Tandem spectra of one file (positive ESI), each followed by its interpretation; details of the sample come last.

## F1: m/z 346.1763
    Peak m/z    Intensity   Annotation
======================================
     86.0966         1000    C5H12N+
     72.0811          758    C4H10N+
    201.1234          730 C9H17N2O3+ loss of C9H7NO
     70.0655          486     C4H8N+
    346.1763          399  precursor
    110.0713          363    C5H8N3+
    156.0769          358 C6H10N3O2+ loss of C12H14O2
     84.0810          351    C5H10N+
    269.1747          316
    155.1180          250 C8H15N2O+ loss of C10H9NO3
    187.1084          229 C8H15N2O3+ loss of C10H9NO
    120.0810          202    C8H10N+
    215.1035          186 C9H15N2O4+ loss of C9H9N
    130.0867          179  C6H12NO2+
    169.0972          168 C8H13N2O2+ loss of C10H11NO2
    328.1649          168 C18H22N3O3+ loss of H2O
    340.8160          168
     84.0446          153    C4H6NO+
    116.0707          130  C5H10NO2+
    128.0706          129  C6H10NO2+
    137.0960          122    C9H13O+
    136.0756          108   C8H10NO+
    182.1290          106 C9H16N3O+ loss of C9H8O3
    129.1023          104  C6H13N2O+
    229.1193          104 C10H17N2O4+ loss of C8H7N
    142.0866          100  C7H12NO2+
    132.1020           63  C6H14NO2+
    301.1271           62
    102.0549           52   C4H8NO2+
    113.1073           51   C6H13N2+
    143.1179           50  C7H15N2O+
    233.1536           49 C15H21O2+ loss of C3H3N3O2
    217.1288           46
    247.1283           45
    183.1130           42 C9H15N2O2+ loss of C9H9NO2
    332.6590           42
Annotation: Ion formula C18H24N3O4+; adduct and structure open. Another ion of the same compound would help confirm this. Eluted at 138 s.

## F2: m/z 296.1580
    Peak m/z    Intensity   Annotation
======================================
    120.0809         1000 C8H10N+ loss of C4H13N2NaO4
    296.1577          842  precursor
     86.0965          364    C5H12N+
     84.0809          336    C5H10N+
     70.0655          216     C4H8N+
     72.0812          124    C4H10N+
    110.0713          113 C5H8N3+ loss of C7H15NaO4
    136.0761          113 C8H10NO+ loss of C4H13N2NaO3
    232.9278          113
    129.1023           66 C6H13N2O+ loss of C6H10NNaO3
     84.0445           63    C4H6NO+
    116.0710           59 C5H10NO2+ loss of C7H13N2NaO2
    114.0662           51 C4H8N3O+ loss of C8H15NaO3
    147.1129           51 C6H15N2O2+ loss of C6H8NNaO2
    150.0774           49
    150.0582           47
    206.1169           40 C12H16NO2+ loss of H7N2NaO2
    214.9185           40
    130.0865           35
    148.1118           34
     69.0702           34
    181.0972           33
    166.0493           31
    122.1195           30
    222.1128           30
     55.0547           26
     60.0448           26
Annotation: Likely formula C12H23N3O4 ([M+Na]+, ion C12H23N3NaO4+). Likely class: Carboxylic acids and derivatives. Another ion of the same compound would help confirm this. Eluted at 128 s.

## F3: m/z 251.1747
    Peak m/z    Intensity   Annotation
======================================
     86.0966         1000 C5H12N+ loss of C9H11NO2
    251.1755          562  precursor
     84.0808          188 C5H10N+ loss of C9H13NO2
    234.1496          133 C14H20NO2+ loss of NH3
    147.1128          124 C6H15N2O2+ loss of C8H8
    149.0599          118 C9H9O2+ loss of C5H14N2
    130.0863          117 C6H12NO2+ loss of C8H11N
     72.0812          105 C4H10N+ loss of C10H13NO2
    121.0647           64 C8H9O+ loss of C6H14N2O
    129.1023           59 C6H13N2O+ loss of C8H10O
     69.0704           54 C5H9+ loss of C9H14N2O2
     84.0446           51 C4H6NO+ loss of C10H17NO
    144.0471           45
    232.9281           42
    103.1230           42 C5H15N2+ loss of C9H8O2
    205.1342           41 C12H17N2O+ loss of C2H6O
     70.0656           38
     84.9597           36
    114.0661           31
     87.0999           30
    233.0919           29
     62.0111           27
     55.9571           20
Annotation: Ion formula probably C14H23N2O2+. Eluted at 68 s.

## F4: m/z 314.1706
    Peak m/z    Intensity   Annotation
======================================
    173.0922         1000 C7H13N2O3+ loss of C7H11NO2
    116.0706          646 C5H10NO2+ loss of C9H14N2O3
     70.0654          399     C4H8N+
     72.0810          314    C4H10N+
     86.0966          290    C5H12N+
    114.0916          266   C6H12NO+
    149.0598          195 C9H9O2+ loss of C5H15N3O3
     84.0810          191    C5H10N+
    110.0712           76    C5H8N3+
    142.0858           64 C7H12NO2+ loss of C7H12N2O3
    166.9383           43
    129.1035           42
    137.9678           41
    130.0856           40 C6H12NO2+ loss of C8H12N2O3
    224.1259           39
    127.0873           39
    126.1500           39
    103.0387           38
    226.7434           36
     72.8802           36
     73.0840           34
    105.8848           33
Annotation: Likely formula C14H23N3O5 ([M+H]+, ion C14H24N3O5+). Likely class: Polypeptides. Eluted at 115 s.
Structure candidates for C14H23N3O5 [M+H]+, most likely first: CC(=O)NC(C(=O)NCC(=O)N1CCCC1C(=O)O)C(C)C (in silico), p=17%; other, p=83%

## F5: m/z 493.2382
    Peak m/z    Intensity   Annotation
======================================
    493.2370         1000  precursor
    380.1541          722 C14H23N5NaO6+ loss of C6H11NO
     70.0655          155     C4H8N+
    252.0958          141 C9H15N3NaO4+
     72.0812          116    C4H10N+
    234.0854           65 C9H13N3NaO3+
    363.1284           59 C14H20N4NaO6+ loss of C6H14N2O
    381.1567           58
     86.0964           49    C5H12N+
    169.0587           45 C5H10N2NaO3+
    151.0485           40 C5H8N2NaO2+
    334.1479           37 C13H21N5NaO4+ loss of C7H13NO3
    423.0590           35
    159.0921           34  C10H11N2+
    217.0185           34
    136.1018           33
     60.0767           25
Annotation: Likely formula C20H34N6O7 ([M+Na]+, ion C20H34N6NaO7+). Eluted at 117 s.
Structure candidates for C20H34N6O7 [M+Na]+, most likely first: CCC(C)C(NC(=O)C(CCC(N)=O)NC(=O)C1CCCN1C(=O)C(N)CC(N)=O)C(=O)O (in silico), p=10%; other, p=90%

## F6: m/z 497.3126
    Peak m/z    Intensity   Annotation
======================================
    497.3129         1000  precursor
    112.1121          386    C7H14N+
    377.2547          373 C20H33N4O3+ loss of C8H8O
    129.1387          324   C7H17N2+
     84.0808          234    C5H10N+
     98.0963          215    C6H12N+
    147.0443          176    C9H7O2+
    204.1022          168 C12H14NO2+
    362.2440          163 C20H32N3O3+ loss of C8H9NO
     70.0654          154     C4H8N+
     86.0965          151    C5H12N+
    155.1174          130  C8H15N2O+
    303.1702          124 C17H23N2O3+ loss of C11H18N2O
    351.2766          118 C19H35N4O2+ loss of C9H6O2
    107.0492          110     C7H7O+
    100.0758          102   C5H10NO+
     72.0811           95    C4H10N+
    206.1183           88 C12H16NO2+
    136.0758           85   C8H10NO+
    110.0715           75    C5H8N3+
    360.2292           73 C20H30N3O3+ loss of C8H11NO
    277.1907           71 C16H25N2O2+
    275.1750           71 C16H23N2O2+
    348.2272           40 C19H30N3O3+ loss of C9H11NO
    156.0770           38 C6H10N3O2+
    203.1188           37 C12H15N2O+
    113.0711           32   C5H9N2O+
    116.0707           25  C5H10NO2+
    349.2625           24 C24H33N2+ loss of C4H8N2O4
    480.2914           23
    220.1337           23 C13H18NO2+
    189.1566           21
    126.0540           17
     63.0787           16
Annotation: Likely formula C28H40N4O4 ([M+H]+, ion C28H41N4O4+). Eluted at 125 s.
Structure candidates for C28H40N4O4 [M+H]+, most likely first: O=C1CC(c2ccc(O)cc2)NCCCNCCCCN(C(=O)CCc2ccc(O)cc2)CCCN1 (in silico), p=20%; other, p=80%

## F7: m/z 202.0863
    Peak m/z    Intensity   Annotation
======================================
    160.0759         1000 C10H10NO+ loss of C2H2O
    188.0380          108
    170.0604          106 C11H8NO+ loss of CH4O
    132.0812           95 C9H10N+ loss of C3H2O2
     84.0811           45
     86.0967           39
    143.0733           37
    144.0449           28
    132.9699           28
     69.0702           27
     72.0813           26
    119.0857           23
    137.0966           22
    156.0622           21
Annotation: Ion formula probably C12H12NO2+. Eluted at 146 s.

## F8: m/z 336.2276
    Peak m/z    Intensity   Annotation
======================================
    100.0757         1000   C5H10NO+
    336.2281          910  precursor
     72.0811          738    C4H10N+
     86.0965          360    C5H12N+
     70.0655          125     C4H8N+
    319.2017          122 C18H27N2O3+ loss of NH3
    188.1753          115 C9H22N3O+ loss of C9H8O2
     84.0810          111    C5H10N+
     99.0918          101   C5H11N2+
    142.0864           75 C7H12NO2+ loss of C11H18N2O
     60.0561           63
    107.0488           60     C7H7O+
    328.7128           60
     73.0843           56
    220.1358           55
    127.0885           51
     86.0082           49
     57.0886           47
     62.0684           43
     66.0442           42
Annotation: Likely formula C18H29N3O3 ([M+H]+, ion C18H30N3O3+). Eluted at 86 s.
